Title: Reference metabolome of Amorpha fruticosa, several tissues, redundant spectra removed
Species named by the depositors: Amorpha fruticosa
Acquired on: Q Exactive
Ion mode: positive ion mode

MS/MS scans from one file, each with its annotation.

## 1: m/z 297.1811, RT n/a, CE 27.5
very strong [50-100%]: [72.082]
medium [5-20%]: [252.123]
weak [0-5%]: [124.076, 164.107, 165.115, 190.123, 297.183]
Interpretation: Ion formula C15H25N2O4+; adduct and structure open.
Peaks:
  72.082 C4H10N+
  164.107 C10H14NO+
  252.123 C13H18NO4+ loss of C2H7N
  297.183 precursor

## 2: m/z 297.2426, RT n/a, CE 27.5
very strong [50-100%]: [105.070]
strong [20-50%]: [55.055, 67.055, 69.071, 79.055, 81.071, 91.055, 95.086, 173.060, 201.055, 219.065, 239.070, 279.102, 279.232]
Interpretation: Ion formula C18H33O3+; adduct and structure open.
Peaks:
  55.055 C4H7+
  67.055 C5H7+
  69.071 C5H9+
  79.055 C6H7+
  81.071 C6H9+
  91.055 C7H7+
  95.086 C7H11+
  105.070 C8H9+
  279.232 C18H31O2+ loss of H2O

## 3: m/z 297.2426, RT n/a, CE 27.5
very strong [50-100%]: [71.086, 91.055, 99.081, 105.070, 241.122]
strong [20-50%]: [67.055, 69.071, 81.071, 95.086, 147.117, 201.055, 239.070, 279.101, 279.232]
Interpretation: Ion formula C18H33O3+; adduct and structure open.
Peaks:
  67.055 C5H7+
  69.071 C5H9+
  71.086 C5H11+
  81.071 C6H9+
  91.055 C7H7+
  95.086 C7H11+
  99.081 C6H11O+
  105.070 C8H9+
  147.117 C11H15+
  279.232 C18H31O2+ loss of H2O

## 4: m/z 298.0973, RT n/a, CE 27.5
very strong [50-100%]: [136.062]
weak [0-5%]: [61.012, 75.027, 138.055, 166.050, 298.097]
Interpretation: Level 2: 5'-methylthioadenosine | C11H15N5O3S | [M+H]+ | CSCC1OC(n2cnc3c(N)ncnc32)C(O)C1O No standard was run, so an isomer is possible.
Peaks:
  61.012 C2H5S+
  75.027 C3H7S+
  136.062 C5H6N5+ protonated adenine
  298.097 precursor

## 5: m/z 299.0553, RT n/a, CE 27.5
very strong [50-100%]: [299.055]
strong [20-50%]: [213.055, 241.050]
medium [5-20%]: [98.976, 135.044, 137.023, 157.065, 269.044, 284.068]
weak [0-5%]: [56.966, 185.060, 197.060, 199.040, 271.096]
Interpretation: Ion C16H11O6+, likely [M+H]+ of C16H10O6; structure open.
Peaks:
  135.044 C8H7O2+
  137.023 C7H5O3+
  185.060 C12H9O2+
  197.060 C13H9O2+
  199.040 C12H7O3+
  213.055 C13H9O3+ loss of C3H2O3
  241.050 C14H9O4+ loss of C2H2O2
  269.044 C15H9O5+ loss of CH2O
  299.055 precursor
Ranked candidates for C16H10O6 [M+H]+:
  0.14 5-hydroxypseudobaptigenin, O=c1c(-c2ccc3c(c2)OCO3)coc2cc(O)cc(O)c12
  0.86 something else

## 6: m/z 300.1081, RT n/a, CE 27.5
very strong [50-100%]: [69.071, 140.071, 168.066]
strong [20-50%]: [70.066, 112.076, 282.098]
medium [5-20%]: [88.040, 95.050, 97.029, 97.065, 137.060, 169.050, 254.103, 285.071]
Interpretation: Ion formula C13H18NO7+; adduct and structure open.
Peaks:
  69.071 C5H9+
  70.066 C4H8N+
  88.040 C3H6NO2+
  95.050 C6H7O+
  97.029 C5H5O2+
  97.065 C6H9O+
  112.076 C6H10NO+
  137.060 C8H9O2+
  140.071 C7H10NO2+
  168.066 C8H10NO3+
  169.050 C8H9O4+
  254.103 C12H16NO5+ loss of CH2O2
  282.098 C13H16NO6+ loss of H2O

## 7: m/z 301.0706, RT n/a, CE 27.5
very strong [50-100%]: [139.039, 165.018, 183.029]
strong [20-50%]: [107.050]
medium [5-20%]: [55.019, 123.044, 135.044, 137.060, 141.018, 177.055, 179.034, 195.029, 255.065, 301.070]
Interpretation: Ion formula C16H13O6+; adduct and structure open.
Peaks:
  55.019 C3H3O+
  107.050 C7H7O+
  123.044 C7H7O2+
  135.044 C8H7O2+
  137.060 C8H9O2+
  139.039 C7H7O3+
  141.018 C6H5O4+
  165.018 C8H5O4+
  177.055 C10H9O3+
  179.034 C9H7O4+
  183.029 C8H7O5+
  195.029 C9H7O5+
  255.065 C15H11O4+ loss of CH2O2
  301.070 precursor

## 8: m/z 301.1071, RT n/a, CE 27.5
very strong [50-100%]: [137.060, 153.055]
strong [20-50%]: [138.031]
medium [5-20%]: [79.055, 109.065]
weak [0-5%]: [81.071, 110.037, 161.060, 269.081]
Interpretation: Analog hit: Melilitocarpan B | COc1ccc2c(c1O)OCC1c3ccc(O)cc3OC21 | [M+H]+ | delta +14.0157 | +CH2. So [M+H]+ of C17H16O5. The formula is firmer than the structure.
Peaks:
  109.065 C7H9O+
  137.060 C8H9O2+
  138.031 C7H6O3+•
  153.055 C8H9O3+
  161.060 C10H9O2+
  269.081 C16H13O4+ loss of CH4O

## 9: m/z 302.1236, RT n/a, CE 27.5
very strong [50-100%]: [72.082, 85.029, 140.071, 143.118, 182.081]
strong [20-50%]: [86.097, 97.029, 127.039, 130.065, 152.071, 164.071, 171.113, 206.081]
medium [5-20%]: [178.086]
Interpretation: Ion C13H20NO7+, likely [M+H]+ of C13H19NO7; structure open.
Peaks:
  72.082 C4H10N+
  85.029 C4H5O2+
  86.097 C5H12N+
  97.029 C5H5O2+
  127.039 C6H7O3+
  130.065 C9H8N+
  140.071 C7H10NO2+
  152.071 C8H10NO2+
  164.071 C9H10NO2+
  178.086 C10H12NO2+
  182.081 C9H12NO3+
  206.081 C11H12NO3+ loss of C2H8O4
Ranked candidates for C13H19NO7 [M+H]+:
  0.26 CCC1=C(C)C(=O)N(C2OC(CO)C(O)C(O)C2O)C1=O
  0.74 something else

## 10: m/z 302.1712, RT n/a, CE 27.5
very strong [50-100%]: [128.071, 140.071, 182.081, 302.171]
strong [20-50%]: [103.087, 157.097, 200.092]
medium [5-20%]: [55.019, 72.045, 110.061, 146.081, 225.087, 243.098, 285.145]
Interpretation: Ion formula C13H24N3O5+; adduct and structure open.
Peaks:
  55.019 C3H3O+
  72.045 C3H6NO+
  103.087 C4H11N2O+
  110.061 C6H8NO+
  128.071 C6H10NO2+
  140.071 C7H10NO2+
  146.081 C6H12NO3+
  157.097 C7H13N2O2+
  182.081 C9H12NO3+
  200.092 C9H14NO4+
  225.087 C10H13N2O4+ loss of C3H11NO
  243.098 C10H15N2O5+ loss of C3H9N
  285.145 C13H21N2O5+ loss of NH3
  302.171 precursor

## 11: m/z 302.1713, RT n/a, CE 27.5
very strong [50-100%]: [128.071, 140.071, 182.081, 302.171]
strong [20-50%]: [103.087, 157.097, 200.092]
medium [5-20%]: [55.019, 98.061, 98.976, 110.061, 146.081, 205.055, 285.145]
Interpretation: Ion formula C13H24N3O5+; adduct and structure open.
Peaks:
  55.019 C3H3O+
  98.061 C5H8NO+
  103.087 C4H11N2O+
  110.061 C6H8NO+
  128.071 C6H10NO2+
  140.071 C7H10NO2+
  146.081 C6H12NO3+
  157.097 C7H13N2O2+
  182.081 C9H12NO3+
  200.092 C9H14NO4+
  285.145 C13H21N2O5+ loss of NH3
  302.171 precursor

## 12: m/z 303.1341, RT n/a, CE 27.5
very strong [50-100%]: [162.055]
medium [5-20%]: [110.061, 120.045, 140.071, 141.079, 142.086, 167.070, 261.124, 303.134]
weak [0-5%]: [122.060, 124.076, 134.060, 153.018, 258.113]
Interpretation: Formula C16H18N2O4 ([M+H]+), rings plus double bonds: 9. No structure assigned.
Peaks:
  110.061 C6H8NO+
  120.045 C7H6NO+
  124.076 C7H10NO+
  140.071 C7H10NO2+
  142.086 C7H12NO2+
  153.018 C7H5O4+
  162.055 C9H8NO2+
  167.070 C9H11O3+
  261.124 C14H17N2O3+ loss of C2H2O
  303.134 precursor

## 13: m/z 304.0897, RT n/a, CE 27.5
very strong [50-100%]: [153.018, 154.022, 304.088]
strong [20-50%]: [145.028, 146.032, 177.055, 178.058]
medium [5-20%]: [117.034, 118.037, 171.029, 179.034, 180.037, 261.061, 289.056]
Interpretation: Unknown.

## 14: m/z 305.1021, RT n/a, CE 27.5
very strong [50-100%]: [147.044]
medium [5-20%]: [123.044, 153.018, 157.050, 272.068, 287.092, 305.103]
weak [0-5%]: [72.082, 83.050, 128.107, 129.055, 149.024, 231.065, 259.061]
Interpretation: Ion C16H17O6+, likely [M+H]+ of C16H16O6; structure open.
Peaks:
  123.044 C7H7O2+
  147.044 C9H7O2+
  153.018 C7H5O4+
  157.050 C7H9O4+
  287.092 C16H15O5+ loss of H2O
  305.103 precursor

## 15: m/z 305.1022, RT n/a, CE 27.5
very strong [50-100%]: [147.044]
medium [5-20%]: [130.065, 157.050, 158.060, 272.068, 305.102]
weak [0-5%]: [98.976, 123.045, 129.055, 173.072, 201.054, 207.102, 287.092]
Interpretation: Ion C16H17O6+, likely [M+H]+ of C16H16O6; structure open.
Peaks:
  123.045 C7H7O2+
  147.044 C9H7O2+
  157.050 C7H9O4+
  287.092 C16H15O5+ loss of H2O
  305.102 precursor

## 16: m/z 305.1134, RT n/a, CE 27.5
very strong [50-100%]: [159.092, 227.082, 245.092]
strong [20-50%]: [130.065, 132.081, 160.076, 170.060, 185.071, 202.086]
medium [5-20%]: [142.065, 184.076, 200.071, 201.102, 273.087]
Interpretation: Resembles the [M+H]+ spectrum of 3-hydroxybutyroyl tryptophan (CC(O)CC(=O)NC(Cc1c[nH]c2ccccc12)C(=O)O, m/z 291.1339); the precursor differs by +O -H2. That gives C15H16N2O5 ([M+H]+). The link is tentative.
Peaks:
  130.065 C9H8N+
  132.081 C9H10N+
  142.065 C10H8N+
  159.092 C10H11N2+
  160.076 C10H10NO+
  170.060 C11H8NO+
  184.076 C12H10NO+
  185.071 C11H9N2O+
  201.102 C12H13N2O+
  202.086 C12H12NO2+
  245.092 C13H13N2O3+ loss of C2H4O2
  273.087 C14H13N2O4+ loss of CH4O

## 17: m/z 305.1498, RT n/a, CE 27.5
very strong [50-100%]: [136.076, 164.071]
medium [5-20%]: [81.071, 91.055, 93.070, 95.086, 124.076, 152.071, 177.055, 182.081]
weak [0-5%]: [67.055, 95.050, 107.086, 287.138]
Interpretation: Ion formula C16H21N2O4+; adduct and structure open. Likely class: Pyridines and derivatives.
Peaks:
  67.055 C5H7+
  81.071 C6H9+
  91.055 C7H7+
  93.070 C7H9+
  95.050 C6H7O+
  95.086 C7H11+
  107.086 C8H11+
  124.076 C7H10NO+
  136.076 C8H10NO+
  152.071 C8H10NO2+
  164.071 C9H10NO2+
  177.055 C10H9O3+
  182.081 C9H12NO3+

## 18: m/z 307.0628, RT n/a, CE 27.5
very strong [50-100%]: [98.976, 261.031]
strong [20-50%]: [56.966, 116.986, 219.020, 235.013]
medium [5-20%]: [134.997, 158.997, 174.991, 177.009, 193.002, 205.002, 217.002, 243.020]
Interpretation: Not annotated.

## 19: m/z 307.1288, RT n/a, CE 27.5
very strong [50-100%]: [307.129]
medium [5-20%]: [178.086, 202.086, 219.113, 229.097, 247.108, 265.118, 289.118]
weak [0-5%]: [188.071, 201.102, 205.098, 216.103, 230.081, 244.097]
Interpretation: Ion formula C15H19N2O5+; adduct and structure open.
Peaks:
  178.086 C10H12NO2+
  188.071 C11H10NO2+
  201.102 C12H13N2O+
  202.086 C12H12NO2+
  205.098 C11H13N2O2+
  216.103 C13H14NO2+ loss of C2H5NO3
  219.113 C12H15N2O2+ loss of C3H4O3
  229.097 C13H13N2O2+ loss of C2H6O3
  230.081 C13H12NO3+ loss of C2H7NO2
  244.097 C14H14NO3+ loss of CH5NO2
  247.108 C13H15N2O3+ loss of C2H4O2
  265.118 C13H17N2O4+ loss of C2H2O
  289.118 C15H17N2O4+ loss of H2O
  307.129 precursor

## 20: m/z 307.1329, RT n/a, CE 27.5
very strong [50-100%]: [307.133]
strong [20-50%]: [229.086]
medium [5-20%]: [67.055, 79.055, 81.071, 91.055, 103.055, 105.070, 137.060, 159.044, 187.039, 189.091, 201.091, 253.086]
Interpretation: Best ion formula, uncertain: C20H19O3+.
Peaks:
  67.055 C5H7+
  79.055 C6H7+
  81.071 C6H9+
  91.055 C7H7+
  103.055 C8H7+
  105.070 C8H9+
  137.060 C8H9O2+
  159.044 C10H7O2+
  187.039 C11H7O3+
  189.091 C12H13O2+
  201.091 C13H13O2+
  229.086 C14H13O3+ loss of C6H6
  253.086 C16H13O3+ loss of C4H6
  307.133 precursor

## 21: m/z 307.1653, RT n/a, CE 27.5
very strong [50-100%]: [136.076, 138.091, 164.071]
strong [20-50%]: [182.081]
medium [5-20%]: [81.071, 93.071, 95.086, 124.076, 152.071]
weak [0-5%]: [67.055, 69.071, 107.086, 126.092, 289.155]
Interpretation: Best ion formula, uncertain: C16H23N2O4+.
Peaks:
  81.071 C6H9+
  93.071 C7H9+
  95.086 C7H11+
  124.076 C7H10NO+
  126.092 C7H12NO+
  136.076 C8H10NO+
  138.091 C8H12NO+
  152.071 C8H10NO2+
  164.071 C9H10NO2+
  182.081 C9H12NO3+

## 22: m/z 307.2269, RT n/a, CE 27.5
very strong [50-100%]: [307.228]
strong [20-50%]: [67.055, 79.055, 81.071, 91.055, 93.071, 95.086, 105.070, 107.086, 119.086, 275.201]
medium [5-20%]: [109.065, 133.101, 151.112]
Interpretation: Ion formula C19H31O3+; adduct and structure open.
Peaks:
  67.055 C5H7+
  79.055 C6H7+
  81.071 C6H9+
  91.055 C7H7+
  93.071 C7H9+
  95.086 C7H11+
  105.070 C8H9+
  107.086 C8H11+
  109.065 C7H9O+
  119.086 C9H11+
  133.101 C10H13+
  151.112 C10H15O+
  275.201 C18H27O2+ loss of CH4O
  307.228 precursor
Ranked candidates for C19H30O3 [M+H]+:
  0.10 CCC=CCC1C(=O)C=CC1CCCCCCCC(=O)OC
  0.90 something else

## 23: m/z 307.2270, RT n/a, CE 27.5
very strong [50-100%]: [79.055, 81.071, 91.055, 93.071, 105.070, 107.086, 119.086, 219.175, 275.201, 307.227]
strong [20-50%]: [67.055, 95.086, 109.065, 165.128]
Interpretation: Ion formula C19H31O3+; adduct and structure open.
Peaks:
  67.055 C5H7+
  79.055 C6H7+
  81.071 C6H9+
  91.055 C7H7+
  93.071 C7H9+
  95.086 C7H11+
  105.070 C8H9+
  107.086 C8H11+
  109.065 C7H9O+
  119.086 C9H11+
  165.128 C11H17O+
  219.175 C15H23O+ loss of C4H8O2
  275.201 C18H27O2+ loss of CH4O
  307.227 precursor

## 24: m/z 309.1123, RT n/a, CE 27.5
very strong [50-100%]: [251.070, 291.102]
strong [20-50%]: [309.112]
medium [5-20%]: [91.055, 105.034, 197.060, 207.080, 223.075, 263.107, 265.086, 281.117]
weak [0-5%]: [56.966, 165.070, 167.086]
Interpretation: Ion C19H17O4+, likely [M+H]+ of C19H16O4; structure open.
Peaks:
  91.055 C7H7+
  105.034 C7H5O+
  165.070 C13H9+
  167.086 C13H11+
  197.060 C13H9O2+
  207.080 C15H11O+
  223.075 C15H11O2+ loss of C4H6O2
  251.070 C16H11O3+ loss of C3H6O
  263.107 C18H15O2+ loss of CH2O2
  265.086 C17H13O3+ loss of C2H4O
  281.117 C18H17O3+ loss of CO
  291.102 C19H15O3+ loss of H2O
  309.112 precursor

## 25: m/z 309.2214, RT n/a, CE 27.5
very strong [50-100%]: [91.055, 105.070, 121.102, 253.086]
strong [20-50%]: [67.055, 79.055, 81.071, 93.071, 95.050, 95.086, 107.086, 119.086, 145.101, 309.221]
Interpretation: Ion formula C22H29O+; adduct and structure open.
Peaks:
  67.055 C5H7+
  79.055 C6H7+
  81.071 C6H9+
  91.055 C7H7+
  93.071 C7H9+
  95.050 C6H7O+
  95.086 C7H11+
  105.070 C8H9+
  107.086 C8H11+
  119.086 C9H11+
  121.102 C9H13+
  145.101 C11H13+
  309.221 precursor
Ranked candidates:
  0.19 CC(C=CC=C(C)C=CC1C(C)=CC(O)CC1(C)C)=CC=CC=O as [M+H-H2O]+
  0.11 CC(C=CC=C(C)C=CC=CC1=C(C)C=CCC1(C)C)=CC=O as [M+H]+
  0.04 2,6,11,15-tetramethyloctadeca-2,4,6,8,10,12,14,16-octaenal, CC=CC(C)=CC=CC(C)=CC=CC=C(C)C=CC=C(C)C=O as [M+H]+
  0.66 something else

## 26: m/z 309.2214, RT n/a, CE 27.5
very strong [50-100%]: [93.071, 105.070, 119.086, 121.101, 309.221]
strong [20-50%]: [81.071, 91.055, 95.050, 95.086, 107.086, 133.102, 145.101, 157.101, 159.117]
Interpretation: Ion formula C22H29O+; adduct and structure open.
Peaks:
  81.071 C6H9+
  91.055 C7H7+
  93.071 C7H9+
  95.050 C6H7O+
  95.086 C7H11+
  105.070 C8H9+
  107.086 C8H11+
  119.086 C9H11+
  121.101 C9H13+
  133.102 C10H13+
  145.101 C11H13+
  157.101 C12H13+
  159.117 C12H15+
  309.221 precursor

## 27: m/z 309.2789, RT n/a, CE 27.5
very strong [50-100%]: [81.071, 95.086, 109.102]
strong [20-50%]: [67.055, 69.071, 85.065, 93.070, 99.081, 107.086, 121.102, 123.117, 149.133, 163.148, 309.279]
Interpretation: Ion formula C20H37O2+; adduct and structure open. Likely class: Fatty Acyls.
Peaks:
  67.055 C5H7+
  69.071 C5H9+
  81.071 C6H9+
  85.065 C5H9O+
  93.070 C7H9+
  95.086 C7H11+
  99.081 C6H11O+
  107.086 C8H11+
  109.102 C8H13+
  121.102 C9H13+
  123.117 C9H15+
  149.133 C11H17+
  163.148 C12H19+
  309.279 precursor

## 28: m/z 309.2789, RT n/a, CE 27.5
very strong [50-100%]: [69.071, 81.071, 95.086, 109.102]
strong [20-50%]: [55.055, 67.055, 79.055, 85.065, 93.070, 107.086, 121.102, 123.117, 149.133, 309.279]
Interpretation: Ion formula C20H37O2+; adduct and structure open. Likely class: Fatty Acyls.
Peaks:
  55.055 C4H7+
  67.055 C5H7+
  69.071 C5H9+
  79.055 C6H7+
  81.071 C6H9+
  85.065 C5H9O+
  93.070 C7H9+
  95.086 C7H11+
  107.086 C8H11+
  109.102 C8H13+
  121.102 C9H13+
  123.117 C9H15+
  149.133 C11H17+
  309.279 precursor

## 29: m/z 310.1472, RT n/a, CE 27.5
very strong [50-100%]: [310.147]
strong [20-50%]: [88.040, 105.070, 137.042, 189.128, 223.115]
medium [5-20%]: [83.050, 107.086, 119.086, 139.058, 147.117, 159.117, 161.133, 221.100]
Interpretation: Ion formula C16H24NO3S+; adduct and structure open.
Peaks:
  83.050 C5H7O+
  88.040 C3H6NO2+
  105.070 C8H9+
  107.086 C8H11+
  119.086 C9H11+
  137.042 C8H9S+
  139.058 C8H11S+
  147.117 C11H15+
  159.117 C12H15+
  161.133 C12H17+
  189.128 C13H17O+
  221.100 C13H17OS+ loss of C3H7NO2
  223.115 C13H19OS+ loss of C3H5NO2
  310.147 precursor

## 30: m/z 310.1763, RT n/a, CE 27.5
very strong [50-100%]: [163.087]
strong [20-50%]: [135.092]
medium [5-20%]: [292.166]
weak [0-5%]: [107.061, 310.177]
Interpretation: Ion C15H24N3O4+, likely [M+H]+ of C15H23N3O4; structure open.
Peaks:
  135.092 C8H11N2+
  163.087 C9H11N2O+
  292.166 C15H22N3O3+ loss of H2O
  310.177 precursor
Ranked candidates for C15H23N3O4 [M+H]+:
  0.16 CC(C)(CO)C(O)C(=O)NCCC(=O)NCc1ccncc1
  0.84 something else
